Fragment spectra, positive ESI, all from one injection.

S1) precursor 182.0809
strong (>30%): 91.0547 [C7H7+] 119.0491 [C8H7O+] 136.0753 [C8H10NO+] 95.0493 [C6H7O+] 123.0444 [C7H7O2+]
medium (5-30%): 107.0492 [C7H7O+] 131.0187 149.0288 113.0089 92.0579 118.0657
weak (<5%): 97.9699 147.0437 [C9H7O2+] 171.0263
Best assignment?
Level 3: C9H11NO3 | [M+H]+ | Tyrosine or isomer | NC(Cc1ccc(O)cc1)C(=O)O. Compound class: Organic acids and derivatives > Carboxylic acids and derivatives. tR 53 s.

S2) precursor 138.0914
strong (>30%): 103.0544 [C8H7+] 91.0547 [C7H7+ benzyl/tropylium] 121.0651 [C8H9O+] 77.0395 [C6H5+ phenyl]
medium (5-30%): 105.0458 93.0701 [C7H9+] 95.0497 [C6H7O+] 104.0572 102.0469 122.0685 94.0418
weak (<5%): 81.0336 92.0585
What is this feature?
Neutral formula C8H11NO ([M+H]+); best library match Tyramine, SMILES NCCc1ccc(O)cc1. tR 60 s.

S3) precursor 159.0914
strong (>30%): 130.0650 [C9H8N+] 117.0572 [C8H7N+•] 115.0540 [C9H7+] 132.0799 [C9H10N+] 142.0657 [C10H8N+]
medium (5-30%): 131.0695 143.0721 [C10H9N+•] 116.0504 118.0634 133.0827 159.0914 [C10H11N2+ precursor] 103.0529 105.0696 [C8H9+] 91.0551 [C7H7+]
What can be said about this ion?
C10H11N2+; most likely C10H10N2 as [M+H]+. No structure assigned. Likely class: Indoles and derivatives. tR 91 s.
Structure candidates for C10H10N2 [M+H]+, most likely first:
  1,2,3,4-tetrahydropyrrolo[2,3-b]indole, c1ccc2c3c([nH]c2c1)NCC3: 0.39
  3-(aziridin-2-yl)-1H-indole, c1ccc2c(C3CN3)c[nH]c2c1: 0.10
  2-(1H-indol-3-yl)ethanimine, N=CCc1c[nH]c2ccccc12: 0.06
  other: 0.45

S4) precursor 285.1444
strong (>30%): 197.0920 [C9H13N2O3+] 241.0819 [C10H13N2O5+] 285.1443 [C13H21N2O5+ precursor]
medium (5-30%): 226.1308 [C11H18N2O3+•] 270.1210 [C12H18N2O5+•] 138.0549 [C7H8NO2+] 198.0954 195.0762 239.1024 [C11H15N2O4+] 195.1129 [C10H15N2O2+] 242.0849 179.0816 [C9H11N2O2+] 224.1151 193.0973
Best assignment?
Tentative: Palythene (C13H20N2O5, [M+H]+), CC=CNC1=C(OC)C(=NCC(=O)O)CC(O)(CO)C1, or a close isomer. Ambiguous: CCC=NC1=C(OC)C(=NCC(=O)O)CC(O)(CO)C1 fits too. Class: Organic acids and derivatives / Carboxylic acids and derivatives. tR 109 s.

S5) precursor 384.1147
strong (>30%): 252.0727 [C9H10N5O4+ from *n1cnc2c(NC(CC(=O)O)C(=O)O)ncnc21] 162.0768
medium (5-30%): 188.0560 192.0515 [C7H6N5O2+] 184.0724 136.0621 [C5H6N5+ protonated adenine] 234.0620 [C9H8N5O3+] 206.0673 [C8H8N5O2+] 253.0760 104.1071
weak (<5%): 148.0608 384.1132 [C14H18N5O8+ precursor]
What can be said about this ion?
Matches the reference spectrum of S-N6-succinyladenosine. Formula C14H17N5O8, ion [M+H]+, structure O=C(O)CC(Nc1ncnc2c1ncn2C1OC(CO)C(O)C1O)C(=O)O. Belongs to Nucleosides, nucleotides, and analogues > Purine nucleosides. tR 181 s.

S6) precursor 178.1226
strong (>30%): 105.0700 [C8H9+]
medium (5-30%): 103.0546 [C8H7+] 79.0547 [C6H7+] 106.0727 77.0388 [C6H5+]
weak (<5%): 91.0549 [C7H7+] 104.0601
What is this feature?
Composition C11H16NO+; not identified further. tR 186 s.

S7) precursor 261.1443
strong (>30%): 84.0446 [C4H6NO+] 86.0968 [C5H12N+]
medium (5-30%): 198.1126 [C10H16NO3+] 142.0494 [C6H8NO3+] 120.0571 246.9635 132.1019 [C6H14NO2+] 130.0504 [C5H8NO3+] 244.1161 152.1067 [C9H14NO+] 170.1186 169.0836 102.0545 91.0546
Annotation?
Tentative: gamma-Glutamylleucine (C11H20N2O5, [M+H]+), CC(C)CC(N=C(O)CCC(N)C(=O)O)C(=O)O, or a close isomer. Compound class: Organic acids and derivatives > Carboxylic acids and derivatives. tR 189 s.

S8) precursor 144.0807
strong (>30%): 144.0801 [C10H10N+ precursor] 115.0543 [C9H7+] 117.0586 91.0547 [C7H7+]
medium (5-30%): 116.0594 142.0649 127.0539 [C10H7+] 128.0521 103.0544 [C8H7+] 90.0470 118.0634 89.0390 [C7H5+]
weak (<5%): 129.0545 92.0578
Identity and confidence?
Composition C10H10N+; not identified further. Likely class: Indoles and derivatives. tR 196 s.

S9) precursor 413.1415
strong (>30%): 136.0619 [C5H6N5+] 162.0409 [C6H4N5O+] 281.0986 [C10H13N6O4+]
medium (5-30%): 148.0038 137.0646 86.0969
weak (<5%): 129.1030 131.1179 229.1561 163.0437 119.0368 120.0644 141.0494
Identity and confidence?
C15H20N6O8, [M+H]+: N6-Threonylcarbamoyladenosine or an isomer (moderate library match). CC(O)C(NC(=O)Nc1ncnc2c1ncn2C1OC(CO)C(O)C1O)C(=O)O. (Nucleosides, nucleotides, and analogues > Purine nucleosides). tR 205 s.

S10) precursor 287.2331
strong (>30%): 287.2329 [C15H31N2O3+ precursor] 130.0859 [C6H12NO2+] 84.0816 [C5H10N+]
medium (5-30%): 189.1601 [C9H21N2O2+] 99.0813 [C6H11O+] 228.1595 [C12H22NO3+] 144.1391 [C8H18NO+] 136.0624 184.1692 [C11H22NO+] 116.1071 [C6H14NO+] 210.1511
weak (<5%): 131.0891 86.0958 [C5H12N+] 102.0913 [C5H12NO+]
Best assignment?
Composition C15H31N2O3+; not identified further. Likely class: Carboxylic acids and derivatives. tR 218 s.
Structure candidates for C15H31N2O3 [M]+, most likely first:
  CCCCCC(=O)NC(CCCC[N+](C)(C)C)C(=O)O (in silico): 0.12
  other: 0.88

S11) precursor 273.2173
strong (>30%): 175.1434 [C8H19N2O2+] 273.2186 [C14H29N2O3+ precursor] 84.0812 [C5H10N+] 130.0861 [C6H12NO2+] 130.1225 [C7H16NO+]
medium (5-30%): 114.1278 [C7H16N+] 99.0793 158.1194 131.0908 166.1604 141.0470 176.1460 255.2067 [C14H27N2O2+] 105.0703 [C8H9+]
Which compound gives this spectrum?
C14H29N2O3+; most likely C14H28N2O3 as [M+H]+. No structure assigned. Likely class: Carboxylic acids and derivatives. tR 219 s.
Structure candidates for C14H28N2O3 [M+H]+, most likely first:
  CCCCCC(=O)NC(CCCCN(C)C)C(=O)O (in silico): 0.16
  Lys-C8:0, CCCCCCCC(=O)NC(CCCCN)C(=O)O: 0.05
  other: 0.79

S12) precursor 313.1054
strong (>30%): 176.0567 [C7H6N5O+ from *Cc1cnc2[nH]c(N)nc(=O)c2n1] 295.0935 [C14H11N6O2+] 120.0442 [C7H6NO+]
medium (5-30%): 177.0629 106.0400 [C5H4N3+] 313.1058 [C14H13N6O3+ precursor] 108.0554 [C5H6N3+] 124.0516
weak (<5%): 296.0938 134.0337 148.0618 [C6H6N5+]
Annotation?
Level 2: Pteroic acid | C14H12N6O3 | [M+H]+ | Nc1nc(=O)c2nc(CNc3ccc(C(=O)O)cc3)cnc2[nH]1. (Organoheterocyclic compounds / Pteridines and derivatives). tR 221 s.

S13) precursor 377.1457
strong (>30%): 243.0875 [C12H11N4O2+ from *n1c2nc(=O)[nH]c(=O)c-2nc2cc(C)c(C)cc21]
medium (5-30%): 377.1454 [C17H21N4O6+ precursor] 172.0865 [C10H10N3+] 244.0898 216.0765 198.0663 [C11H8N3O+] 200.0817 [C11H10N3O+] 359.1349 [C17H19N4O5+]
What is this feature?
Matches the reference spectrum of Riboflavin. Formula C17H20N4O6, ion [M+H]+, structure Cc1cc2nc3c(=O)[nH]c(=O)nc-3n(CC(O)C(O)C(O)CO)c2cc1C. tR 227 s.

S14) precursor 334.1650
strong (>30%): 160.1117 [C11H14N+] 158.0961 [C11H12N+] 186.0914 [C12H12NO+] 132.0808 [C9H10N+]
medium (5-30%): 272.1641 [C17H22NO2+] 120.0809 [C8H10N+] 184.1114 [C13H14N+] 170.0973 [C12H12N+] 159.1037 [C11H13N+•] 144.0801 [C10H10N+] 87.0449 [C4H7O2+] 198.1279 [C14H16N+] 171.1029 130.0653 [C9H8N+]
Identity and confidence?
C18H24NO5+; most likely C18H23NO5 as [M+H]+. No structure assigned. tR 230 s.
Structure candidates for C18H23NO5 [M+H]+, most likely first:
  Seneciphylline, C=C1CC(=CC)C(=O)OC2CCN3CC=C(COC(=O)C1(C)O)C23: 0.47
  other: 0.53

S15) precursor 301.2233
strong (>30%): 214.1444 [C11H20NO3+] 301.2232 [C14H29N4O3+ precursor] 116.0704 [C5H10NO2+] 203.1491 158.1283 [C7H16N3O+]
medium (5-30%): 158.0930 [C6H12N3O2+] 159.0920 [C10H11N2+] 171.0780 115.0877 99.0811 [C6H11O+] 112.0854 129.1032 170.1536 [C10H20NO+] 179.0867
Best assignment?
C14H29N4O3+; most likely C14H28N4O3 as [M+H]+. No structure assigned. Likely class: Carboxylic acids and derivatives. tR 231 s.

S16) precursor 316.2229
strong (>30%): 86.0970 [C5H12N+] 157.1333 [C8H17N2O+]
medium (5-30%): 132.1013 [C6H14NO2+] 268.2017 [C14H26N3O2+] 141.0470 116.0707 [C5H10NO2+] 158.1356 120.0804 [C8H10N+] 133.1046 185.1289 [C9H17N2O2+] 111.0468 167.0830 160.0745 136.0589
Identity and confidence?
C15H30N3O4+; most likely C15H29N3O4 as [M+H]+. No structure assigned. tR 239 s.
Structure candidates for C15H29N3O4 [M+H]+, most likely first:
  Ala-Ile-Ile, CCC(C)C(NC(=O)C(NC(=O)C(C)N)C(C)CC)C(=O)O: 0.08
  Ala-Ile-Leu, CCC(C)C(NC(=O)C(C)N)C(=O)NC(CC(C)C)C(=O)O: 0.06
  Ala-Leu-Ile, CCC(C)C(NC(=O)C(CC(C)C)NC(=O)C(C)N)C(=O)O: 0.05
  Ala-Leu-Leu, CC(C)CC(NC(=O)C(CC(C)C)NC(=O)C(C)N)C(=O)O: 0.03
  other: 0.78

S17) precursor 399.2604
strong (>30%): 229.1540 [C11H21N2O3+] 127.0860 [C6H11N2O+] 155.0805 [C7H11N2O2+] 286.1763 [C13H24N3O4+]
medium (5-30%): 86.0966 [C5H12N+] 230.1563 171.1106 245.1124 [C10H17N2O5+] 147.0791 156.0856 120.0802 [C8H10N+] 269.1485 [C13H21N2O4+] 230.0756 143.1174 [C7H15N2O+]
What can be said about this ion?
C19H35N4O5+; most likely C19H34N4O5 as [M+H]+. No structure assigned. tR 239 s.

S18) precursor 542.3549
strong (>30%): 203.1022 [C8H15N2O4+] 199.1801 [C11H23N2O+] 227.1751 [C12H23N2O2+]
medium (5-30%): 86.0968 [C5H12N+] 200.1843 204.1052 316.1866 [C14H26N3O5+] 228.1783
weak (<5%): 211.1449 [C11H19N2O2+] 183.1500
Best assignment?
C26H48N5O7+; most likely C26H47N5O7 as [M+H]+. No structure assigned. Likely class: Polypeptides. tR 242 s.

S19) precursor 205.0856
strong (>30%): 115.0540 [C9H7+] 117.0697 [C9H9+] 159.0804 [C11H11O+] 91.0545 [C7H7+] 145.0645 [C10H9O+]
medium (5-30%): 116.0614 [C9H8+•] 131.0859 [C10H11+] 103.0547 [C8H7+] 129.0693 [C10H9+] 131.0489 [C9H7O+] 141.0702 [C11H9+] 144.0559 105.0701 [C8H9+] 127.0565
Annotation?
C12H13O3+; most likely C12H12O3 as [M+H]+. No structure assigned. tR 244 s.

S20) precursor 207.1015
strong (>30%): 128.0617 [C10H8+•] 161.0962 [C11H13O+] 91.0547 [C7H7+] 129.0693 [C10H9+] 147.0806 [C10H11O+] 105.0701 [C8H9+] 119.0858 [C9H11+] 95.0494 [C6H7O+] 79.0549 [C6H7+] 165.0911 117.0700 [C9H9+] 97.0651
medium (5-30%): 107.0495 [C7H7O+] 115.0539 [C9H7+]
Identity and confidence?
Level 3: related to the [M+H-H2O]+ ion of acremine A, CC(C)(O)C=CC1=CC(=O)C(C)(O)CC1O, with -H2 (-2.0157 Da). 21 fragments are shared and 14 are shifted. Ion formula C12H15O3+. The scaffold is a hypothesis. tR 255 s.

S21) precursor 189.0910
strong (>30%): 128.0616 [C10H8+•] 161.0959 [C11H13O+] 105.0697 [C8H9+] 129.0695 [C10H9+] 91.0550 [C7H7+] 119.0854 [C9H11+]
medium (5-30%): 115.0541 [C9H7+] 133.0643 [C9H9O+] 147.0797 [C10H11O+] 103.0543 [C8H7+] 143.0855 [C11H11+] 117.0690 [C9H9+] 155.0593 145.0639 [C10H9O+]
What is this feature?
Composition C12H13O2+; not identified further. tR 255 s.

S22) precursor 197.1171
strong (>30%): 133.1014 [C10H13+] 105.0705 [C8H9+] 91.0544 [C7H7+] 107.0859 [C8H11+] 179.1053
medium (5-30%): 161.0958 [C11H13O+] 135.1167 [C10H15+] 93.0702 [C7H9+] 119.0855 [C9H11+] 131.0847 [C10H11+] 79.0561 118.0774 115.0542 [C9H7+] 81.0697 [C6H9+]
Annotation?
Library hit: Loliolide; C11H16O3; [M+H]+; CC1(C)CC(O)CC2(C)OC(=O)C=C12. (Benzofurans). tR 265 s.

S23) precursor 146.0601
strong (>30%): 91.0545 [C7H7+] 117.0572 [C8H7N+•] 118.0649 [C8H8N+]
medium (5-30%): 92.0580 119.0688 90.0467
weak (<5%): 89.0392
What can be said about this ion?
Composition C9H8NO+; not identified further. tR 267 s.

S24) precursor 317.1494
strong (>30%): 148.0757 [C9H10NO+] 194.0813 [C10H12NO3+] 166.0864 [C9H12NO2+] 134.0601 [C8H8NO+]
medium (5-30%): 176.0702 [C10H10NO2+] 136.0760 [C8H10NO+] 149.0802 135.0670 132.0811 [C9H10N+] 106.0649 [C7H8N+] 229.1325 [C14H17N2O+] 195.0850
weak (<5%): 174.0915 [C11H12NO+] 167.0895
Which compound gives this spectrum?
C17H21N2O4+; most likely C17H20N2O4 as [M+H]+. No structure assigned. tR 278 s.
Structure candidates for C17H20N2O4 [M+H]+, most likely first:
  Cc1c(C=O)[nH]c(Cc2[nH]c(C=O)c(C)c2CCC(=O)O)c1C (in silico): 0.13
  Cc1c(C=O)[nH]c(Cc2[nH]c(C=O)c(CCC(=O)O)c2C)c1C (in silico): 0.03
  other: 0.84

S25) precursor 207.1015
strong (>30%): 107.0492 [C7H7O+] 91.0547 [C7H7+]
medium (5-30%): 79.0550 [C6H7+] 128.0616 [C10H8+•] 117.0696 [C9H9+] 105.0705 [C8H9+] 77.0393 [C6H5+] 119.0860 [C9H11+] 115.0545 [C9H7+] 145.0647 [C10H9O+] 95.0495 [C6H7O+] 147.0806 [C10H11O+] 108.0523 105.0451
What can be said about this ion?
Composition C12H15O3+; not identified further. tR 298 s.

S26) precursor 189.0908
strong (>30%): 107.0494 [C7H7O+] 128.0621 [C10H8+•] 115.0546 [C9H7+] 91.0546 [C7H7+] 117.0698 [C9H9+] 133.0645 [C9H9O+] 105.0706 [C8H9+] 145.0650 [C10H9O+]
medium (5-30%): 105.0337 [C7H5O+] 171.0804 [C12H11O+] 143.0848 [C11H11+] 129.0677 103.0540 [C8H7+] 152.0617 [C12H8+•]
Best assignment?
Composition C12H13O2+; not identified further. tR 298 s.

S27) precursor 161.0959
strong (>30%): 105.0701 [C8H9+] 91.0547 [C7H7+] 107.0493 [C7H7O+] 128.0624 [C10H8+•] 115.0551 [C9H7+] 117.0698 [C9H9+] 79.0547 [C6H7+] 161.0961 [C11H13O+ precursor]
medium (5-30%): 146.0732 [C10H10O+•] 133.0643 [C9H9O+] 131.0485 [C9H7O+] 132.0566 [C9H8O+•] 145.0647 [C10H9O+] 103.0539 [C8H7+]
Identity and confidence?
Composition C11H13O+; not identified further. tR 299 s.

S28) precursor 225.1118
strong (>30%): 107.0492 [C7H7O+] 91.0549 [C7H7+] 105.0706 [C8H9+] 119.0860 [C9H11+]
medium (5-30%): 117.0702 [C9H9+] 105.0341 [C7H5O+] 128.0620 [C10H8+•] 79.0546 [C6H7+] 147.0810 [C10H11O+] 115.0557 161.0957 [C11H13O+] 145.0644 [C10H9O+] 133.1014 [C10H13+] 153.1380
What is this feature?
C12H17O4+; most likely C12H16O4 as [M+H]+. No structure assigned. tR 299 s.

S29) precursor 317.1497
strong (>30%): 229.1338 [C14H17N2O+] 257.1289 [C15H17N2O2+]
medium (5-30%): 271.1439 [C16H19N2O2+] 289.1549 [C16H21N2O3+] 230.1360 214.1091 [C13H14N2O+•] 258.1319 201.1393 [C13H17N2+] 152.0699 [C8H10NO2+] 91.0548 [C7H7+] 201.1036 134.0603 [C8H8NO+] 213.1040 174.0921 [C11H12NO+]
Annotation?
C17H21N2O4+; most likely C17H20N2O4 as [M+H]+. No structure assigned. tR 313 s.

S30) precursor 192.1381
strong (>30%): 119.0489 [C8H7O+] 91.0545 [C7H7+]
medium (5-30%): 109.0645 [C7H9O+] 192.1377 [C12H18NO+ precursor] 120.0537
weak (<5%): 135.0439 77.0391 92.0577
Which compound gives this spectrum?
Composition C12H18NO+; not identified further. Likely class: Benzene and substituted derivatives. tR 329 s.

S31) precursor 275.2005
strong (>30%): 119.0855 [C9H11+] 105.0702 [C8H9+] 91.0552 145.1018 [C11H13+] 147.1169 [C11H15+] 133.1019 [C10H13+] 117.0705 [C9H9+] 131.0855 [C10H11+] 171.1170 [C13H15+] 88.0758 275.2017 [C18H27O2+ precursor] 256.2640 106.0877 156.0924 [C12H12+•]
Which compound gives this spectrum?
Composition C18H27O2+; not identified further. tR 335 s.
Structure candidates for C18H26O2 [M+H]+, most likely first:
  Nandrolone, CC12CCC3C4CCC(=O)C=C4CCC3C1CCC2O: 0.27
  CC12CCC3C4=CC(=O)CCC4CCC3C1CCC2O: 0.04
  other: 0.69

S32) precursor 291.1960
strong (>30%): 151.0754 [C9H11O2+] 123.0804 [C8H11O+] 207.1380 [C13H19O2+] 145.1005 [C11H13+]
medium (5-30%): 189.1271 [C13H17O+] 111.0808 [C7H11O+] 119.0847 [C9H11+] 105.0704 [C8H9+] 131.0855 [C10H11+] 107.0860 [C8H11+] 109.0651 [C7H9O+] 133.1009 [C10H13+] 171.1168 [C13H15+] 156.0929 [C12H12+•]
Identity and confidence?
Composition C18H27O3+; not identified further. tR 336 s.

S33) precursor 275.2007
strong (>30%): 159.1166 [C12H15+] 131.0856 [C10H11+] 173.1324 [C13H17+] 157.1011 [C12H13+] 145.1002 [C11H13+] 158.1078 133.1009 [C10H13+] 105.0691 [C8H9+] 143.0846 [C11H11+] 119.0859 [C9H11+] 144.0912 91.0554 111.0802 [C7H11O+] 129.0696 [C10H9+]
Which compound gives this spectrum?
Composition C18H27O2+; not identified further. tR 363 s.
Structure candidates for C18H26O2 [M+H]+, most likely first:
  CC(=O)C=CC=C(C)C=CC12OC1(C)CCCC2(C)C: 0.07
  CC(=O)C=CC=C(C)C=CC1=C(C)C(O)CCC1(C)C: 0.04
  other: 0.89

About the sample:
Source: Gracilaria
MS platform: maXis
Preparation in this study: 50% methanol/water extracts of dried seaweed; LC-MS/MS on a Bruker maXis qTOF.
Run details: extract: 50% methanol/water; material: seaweed thallus
Study: Macroalgae samples from Kona, HI
MassIVE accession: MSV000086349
